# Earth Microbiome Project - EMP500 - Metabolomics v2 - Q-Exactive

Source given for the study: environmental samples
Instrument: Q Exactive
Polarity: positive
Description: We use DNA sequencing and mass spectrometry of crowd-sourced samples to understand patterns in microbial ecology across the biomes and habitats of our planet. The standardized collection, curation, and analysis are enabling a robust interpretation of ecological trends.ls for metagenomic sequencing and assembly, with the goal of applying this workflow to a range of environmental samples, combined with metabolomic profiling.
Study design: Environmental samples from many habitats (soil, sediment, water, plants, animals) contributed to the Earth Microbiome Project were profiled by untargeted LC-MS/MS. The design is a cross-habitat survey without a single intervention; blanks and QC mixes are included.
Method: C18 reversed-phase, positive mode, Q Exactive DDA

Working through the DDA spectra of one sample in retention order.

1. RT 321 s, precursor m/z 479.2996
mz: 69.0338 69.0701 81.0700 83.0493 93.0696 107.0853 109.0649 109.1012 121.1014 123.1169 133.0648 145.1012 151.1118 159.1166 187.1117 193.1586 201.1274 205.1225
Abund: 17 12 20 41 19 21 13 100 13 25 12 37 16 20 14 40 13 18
label: [C4H5O+] [C5H9+] [C6H9+] [C5H7O+] [C7H9+] [C8H11+] [C7H9O+] [C8H13+] [C9H13+] [C9H15+] [C9H9O+] [C11H13+] [C10H15O+] [C12H15+] [C13H15O+] [C13H21O+] [C14H17O+] [C13H17O2+]
Annotation?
Composition C27H43O7+; not identified further.

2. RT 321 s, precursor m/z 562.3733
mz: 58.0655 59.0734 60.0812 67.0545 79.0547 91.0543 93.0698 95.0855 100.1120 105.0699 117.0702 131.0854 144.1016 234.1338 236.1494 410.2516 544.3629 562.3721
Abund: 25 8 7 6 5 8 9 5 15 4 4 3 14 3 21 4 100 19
label: [C3H8N+] - [C3H10N+] [C5H7+] [C6H7+] [C7H7+] [C7H9+] [C7H11+] [C6H14N+] - - - [C7H14NO2+] - [C10H22NO5+] - [C32H50NO6+] [C32H52NO7+ (precursor)]
What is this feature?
Composition C32H52NO7+; not identified further.

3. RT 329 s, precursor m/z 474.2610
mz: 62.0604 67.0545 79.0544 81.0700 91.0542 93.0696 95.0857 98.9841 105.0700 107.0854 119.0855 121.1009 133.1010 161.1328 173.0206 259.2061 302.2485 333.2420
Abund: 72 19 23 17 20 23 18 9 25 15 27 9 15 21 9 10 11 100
label: [C2H8NO+] [C5H7+] [C6H7+] [C6H9+] [C7H7+] [C7H9+] [C7H11+] [H4O4P+] [C8H9+] [C8H11+] [C9H11+] [C9H13+] [C10H13+] [C12H17+] [C3H10O6P+] [C18H27O+] [C20H32NO+] [C21H33O3+]
What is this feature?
Fragments are those of a lysophosphatidylethanolamine. Mass fits LPE 18:4, C23H40NO7P, as [M+H]+.

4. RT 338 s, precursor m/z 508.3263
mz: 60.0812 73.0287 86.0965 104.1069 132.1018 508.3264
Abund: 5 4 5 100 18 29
label: [C3H10N+] [C3H5O2+] [C5H12N+] [C5H14NO+] [C6H14NO2+] [C28H46NO7+ (precursor)]
What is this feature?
Composition C28H46NO7+; not identified further.

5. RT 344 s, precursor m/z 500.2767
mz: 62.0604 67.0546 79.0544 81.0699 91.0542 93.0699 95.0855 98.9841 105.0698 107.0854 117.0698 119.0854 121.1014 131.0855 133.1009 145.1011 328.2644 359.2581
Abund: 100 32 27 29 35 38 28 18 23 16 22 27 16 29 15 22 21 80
label: [C2H8NO+] [C5H7+] [C6H7+] [C6H9+] [C7H7+] [C7H9+] [C7H11+] [H4O4P+] [C8H9+] [C8H11+] [C9H9+] [C9H11+] [C9H13+] [C10H11+] [C10H13+] [C11H13+] - [C23H35O3+]
What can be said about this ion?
Fragments are those of a lysophosphatidylethanolamine. Mass fits LPE 20:5, C25H42NO7P, as [M+H]+. The chain is known only by its carbons and double bonds.

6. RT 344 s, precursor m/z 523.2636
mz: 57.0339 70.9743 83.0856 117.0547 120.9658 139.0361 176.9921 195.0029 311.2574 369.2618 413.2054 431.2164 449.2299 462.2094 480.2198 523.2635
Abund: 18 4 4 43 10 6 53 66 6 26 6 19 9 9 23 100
label: [C3H5O+] [NaO3+] [C6H11+] [C5H9O3+] - [C5H8NaO3+] [C3H7NaO5P+] [C3H9NaO6P+] [C19H35O3+] [C19H38NaO5+] - [C19H37NaO7P+] [C21H38O8P+] - - [C22H45NaO10P+ (precursor)]
What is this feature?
Likely formula C22H45O10P ([M+Na]+, ion C22H45NaO10P+). Likely class: Glycerophospholipids.

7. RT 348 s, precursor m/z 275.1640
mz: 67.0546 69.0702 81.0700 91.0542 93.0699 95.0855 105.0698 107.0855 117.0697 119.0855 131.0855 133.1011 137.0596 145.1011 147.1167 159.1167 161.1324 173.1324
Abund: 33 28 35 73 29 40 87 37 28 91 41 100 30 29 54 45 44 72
label: [C5H7+] [C5H9+] [C6H9+] [C7H7+] [C7H9+] [C7H11+] [C8H9+] [C8H11+] [C9H9+] [C9H11+] [C10H11+] [C10H13+] [C8H9O2+] [C11H13+] [C11H15+] [C12H15+] [C12H17+] [C13H17+]
What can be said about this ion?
Tentative composition C17H23O3+. May be an in-source fragment.

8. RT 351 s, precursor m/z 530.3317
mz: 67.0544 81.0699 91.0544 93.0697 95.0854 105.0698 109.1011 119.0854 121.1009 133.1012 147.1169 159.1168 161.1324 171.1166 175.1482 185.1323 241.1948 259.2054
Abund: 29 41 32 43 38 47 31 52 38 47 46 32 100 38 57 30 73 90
label: [C5H7+] [C6H9+] [C7H7+] [C7H9+] [C7H11+] [C8H9+] [C8H13+] [C9H11+] [C9H13+] [C10H13+] [C11H15+] [C12H15+] [C12H17+] [C13H15+] [C13H19+] [C14H17+] [C18H25+] [C18H27O+]
Which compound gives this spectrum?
Likely formula C27H44O9 ([M+NH4]+, ion C27H48NO9+).

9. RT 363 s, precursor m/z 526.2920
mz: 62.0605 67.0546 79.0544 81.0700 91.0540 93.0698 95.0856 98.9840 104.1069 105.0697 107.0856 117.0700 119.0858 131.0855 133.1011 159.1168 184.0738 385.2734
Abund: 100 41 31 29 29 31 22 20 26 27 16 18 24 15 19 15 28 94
label: [C2H8NO+] [C5H7+] [C6H7+] [C6H9+] [C7H7+] [C7H9+] [C7H11+] [H4O4P+] [C5H14NO+] [C8H9+] [C8H11+] [C9H9+] [C9H11+] [C10H11+] [C10H13+] [C12H15+] [C5H15NO4P+] [C25H37O3+]
Annotation?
Composition C27H45NO7P+; not identified further. Likely class: Glycerophospholipids.

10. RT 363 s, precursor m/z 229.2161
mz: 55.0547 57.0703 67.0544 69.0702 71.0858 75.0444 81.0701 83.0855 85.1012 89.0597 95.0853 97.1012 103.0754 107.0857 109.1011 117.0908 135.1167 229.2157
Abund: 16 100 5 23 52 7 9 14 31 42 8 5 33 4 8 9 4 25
label: [C4H7+] [C4H9+] - [C5H9+] [C5H11+] - [C6H9+] [C6H11+] [C6H13+] - [C7H11+] [C7H13+] [C5H11O2+] - - - - [C14H29O2+ (precursor)]
What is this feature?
Formula C14H28O2, ion [M+H]+. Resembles Myristic acid (CCCCCCCCCCCCCC(=O)O) but not peak for peak; possibly an isomer. Lipid shorthand: FA 14:0. Alternative with the same formula: FA 14:0. (Lipids and lipid-like molecules > Fatty Acyls)

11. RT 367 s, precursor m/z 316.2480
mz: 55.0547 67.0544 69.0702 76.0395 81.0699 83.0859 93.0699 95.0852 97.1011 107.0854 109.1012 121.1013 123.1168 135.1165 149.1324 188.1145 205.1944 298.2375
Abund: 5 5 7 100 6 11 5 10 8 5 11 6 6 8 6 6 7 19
label: [C4H7+] [C5H7+] [C5H9+] [C2H6NO2+] [C6H9+] [C6H11+] [C7H9+] [C7H11+] [C7H13+] [C8H11+] [C8H13+] [C9H13+] [C9H15+] [C10H15+] [C11H17+] - [C15H25+] [C17H32NO3+]
Identity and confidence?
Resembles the [M+H]+ spectrum of 3-hydroxytetradecanoyl glycine (CCCCCCCCCCCC(O)CC(=O)NCC(=O)O, m/z 302.2326); the precursor differs by +CH2. So [M+H]+ of C17H33NO4. Most simply one more CH2 (methylated form or homolog), position undetermined.

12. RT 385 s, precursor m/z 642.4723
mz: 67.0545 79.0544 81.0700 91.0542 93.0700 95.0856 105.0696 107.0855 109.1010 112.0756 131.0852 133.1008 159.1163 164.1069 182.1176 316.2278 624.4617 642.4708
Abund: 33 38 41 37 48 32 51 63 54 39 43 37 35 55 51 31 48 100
label: [C5H7+] [C6H7+] [C6H9+] [C7H7+] [C7H9+] [C7H11+] [C8H9+] [C8H11+] [C8H13+] [C6H10NO+] [C10H11+] [C10H13+] [C12H15+] [C10H14NO+] [C10H16NO2+] [C20H30NO2+] [C39H62NO5+] [C39H64NO6+ (precursor)]
Identity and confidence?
Composition C39H64NO6+; not identified further.

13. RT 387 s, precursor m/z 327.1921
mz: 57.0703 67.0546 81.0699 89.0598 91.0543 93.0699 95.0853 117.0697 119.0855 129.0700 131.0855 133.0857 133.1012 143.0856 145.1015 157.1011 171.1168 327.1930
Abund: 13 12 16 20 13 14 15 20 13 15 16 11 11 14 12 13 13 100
label: [C4H9+] [C5H7+] [C6H9+] - [C7H7+] [C7H9+] [C7H11+] [C9H9+] [C9H11+] [C10H9+] [C10H11+] - [C10H13+] [C11H11+] [C11H13+] [C12H13+] [C13H15+] [C19H28NaO3+ (precursor)]
Best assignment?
Composition C19H28NaO3+; not identified further. This ion alone may not settle the call.

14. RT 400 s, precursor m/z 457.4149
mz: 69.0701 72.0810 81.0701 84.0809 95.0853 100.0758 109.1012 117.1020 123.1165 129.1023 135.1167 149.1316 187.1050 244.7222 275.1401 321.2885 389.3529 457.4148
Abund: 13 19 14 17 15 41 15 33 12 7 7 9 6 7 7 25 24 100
label: [C5H9+] [C4H10N+] [C6H9+] [C5H10N+] [C7H11+] [C5H10NO+] [C8H13+] [C5H13N2O+] [C9H15+] [C6H13N2O+] [C10H15+] [C11H17+] - - - - [C25H45N2O+] [C30H53N2O+ (precursor)]
What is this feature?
Likely formula C30H52N2O ([M+H]+, ion C30H53N2O+).

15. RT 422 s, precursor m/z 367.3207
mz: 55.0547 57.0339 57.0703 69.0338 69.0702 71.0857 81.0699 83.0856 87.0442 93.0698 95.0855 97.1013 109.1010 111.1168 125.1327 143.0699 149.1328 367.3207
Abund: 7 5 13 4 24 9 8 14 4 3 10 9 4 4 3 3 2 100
label: [C4H7+] [C3H5O+] [C4H9+] [C4H5O+] [C5H9+] [C5H11+] [C6H9+] [C6H11+] [C4H7O2+] [C7H9+] [C7H11+] [C7H13+] [C8H13+] [C8H15+] [C9H17+] [C7H11O3+] [C11H17+] [C23H43O3+ (precursor)]
Which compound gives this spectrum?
Composition C23H43O3+; not identified further. Likely class: Glycerolipids.

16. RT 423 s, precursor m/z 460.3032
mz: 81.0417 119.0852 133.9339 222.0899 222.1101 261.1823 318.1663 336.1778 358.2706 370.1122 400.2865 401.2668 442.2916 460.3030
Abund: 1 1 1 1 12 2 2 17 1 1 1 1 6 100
label: - [C9H11+] - - [C10H17NNaO3+] [C15H26NaO2+] - [C16H27NNaO5+] [C21H37NNaO2+] - - [C23H38NaO4+] [C25H41NNaO4+] [C25H43NNaO5+ (precursor)]
Annotation?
Likely formula C25H43NO5 ([M+Na]+, ion C25H43NNaO5+).

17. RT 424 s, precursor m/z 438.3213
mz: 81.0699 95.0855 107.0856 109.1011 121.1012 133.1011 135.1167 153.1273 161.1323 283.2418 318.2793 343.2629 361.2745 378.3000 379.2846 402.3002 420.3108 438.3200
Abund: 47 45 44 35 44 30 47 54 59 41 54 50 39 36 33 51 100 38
label: [C6H9+] [C7H11+] [C8H11+] [C8H13+] [C9H13+] [C10H13+] [C10H15+] [C10H17O+] [C12H17+] - [C21H36NO+] [C23H35O2+] [C23H37O3+] [C23H40NO3+] [C23H39O4+] [C25H40NO3+] [C25H42NO4+] [C25H44NO5+ (precursor)]
Best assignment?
Composition C25H44NO5+; not identified further.

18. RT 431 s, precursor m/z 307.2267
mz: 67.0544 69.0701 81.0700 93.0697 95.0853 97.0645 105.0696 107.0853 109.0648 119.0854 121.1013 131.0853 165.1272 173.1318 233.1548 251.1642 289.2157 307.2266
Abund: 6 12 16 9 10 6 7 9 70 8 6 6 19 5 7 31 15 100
label: [C5H7+] [C5H9+] [C6H9+] [C7H9+] [C7H11+] [C6H9O+] [C8H9+] [C8H11+] [C7H9O+] [C9H11+] [C9H13+] [C10H11+] [C11H17O+] [C13H17+] - [C15H23O3+] - [C19H31O3+ (precursor)]
Identity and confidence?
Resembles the [M+H-H2O]+ spectrum of FA 18:3;O (m/z 277.2162); the precursor differs by +CH2O. That gives C19H31O3+. Treat the relationship as a lead only.

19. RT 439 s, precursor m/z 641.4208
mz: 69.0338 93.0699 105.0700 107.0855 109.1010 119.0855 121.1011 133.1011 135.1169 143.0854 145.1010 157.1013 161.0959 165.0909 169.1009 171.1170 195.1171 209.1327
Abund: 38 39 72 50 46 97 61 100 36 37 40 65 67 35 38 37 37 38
label: [C4H5O+] [C7H9+] [C8H9+] [C8H11+] [C8H13+] [C9H11+] [C9H13+] [C10H13+] - [C11H11+] [C11H13+] [C12H13+] [C11H13O+] - [C13H13+] [C13H15+] [C15H15+] [C16H17+]
What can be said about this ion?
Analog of Fucoxanthin (CC(=O)OC1CC(C)(C)C(=C=CC(C)=CC=CC(C)=CC=CC=C(C)C=CC=C(C)C(=O)CC23OC2(C)CC(O)CC3(C)C)C(C)(O)C1); mass difference -18.0106, -H2O. That gives C42H57O5+. The link is tentative.

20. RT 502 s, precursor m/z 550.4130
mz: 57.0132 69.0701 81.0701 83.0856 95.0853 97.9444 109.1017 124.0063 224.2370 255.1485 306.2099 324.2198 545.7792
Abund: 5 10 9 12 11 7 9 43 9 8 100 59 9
label: - [C5H9+] [C6H9+] [C6H11+] [C7H11+] - [C8H13+] [C2H6NO3S+] [C15H30N+] - [C15H32NO3S+] [C15H34NO4S+] -
Best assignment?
Likely formula C29H59NO6S ([M+H]+, ion C29H60NO6S+). Likely class: Fatty Acyls.
Ranked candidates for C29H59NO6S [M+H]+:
- CCCCCCCCCCCCC(O)C(=O)NC(CS(=O)(=O)O)C(O)CCCCCCCCCCCC (44%)
- not listed (56%)

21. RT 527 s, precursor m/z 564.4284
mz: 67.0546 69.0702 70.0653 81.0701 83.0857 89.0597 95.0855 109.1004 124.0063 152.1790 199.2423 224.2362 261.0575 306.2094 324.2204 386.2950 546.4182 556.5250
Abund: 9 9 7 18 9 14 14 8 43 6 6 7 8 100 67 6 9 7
label: [C5H7+] [C5H9+] [C4H8N+] [C6H9+] [C6H11+] - [C7H11+] [C8H13+] [C2H6NO3S+] - [C14H31+] [C15H30N+] - [C15H32NO3S+] [C15H34NO4S+] - [C30H60NO5S+] -
Identity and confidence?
Likely formula C30H61NO6S ([M+H]+, ion C30H62NO6S+). Likely class: Fatty Acyls.
Ranked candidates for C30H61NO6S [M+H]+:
- CCCCCCCCCCCCCC(O)C(=O)NC(CS(=O)(=O)O)C(O)CCCCCCCCCCCC (13%)
- not listed (87%)
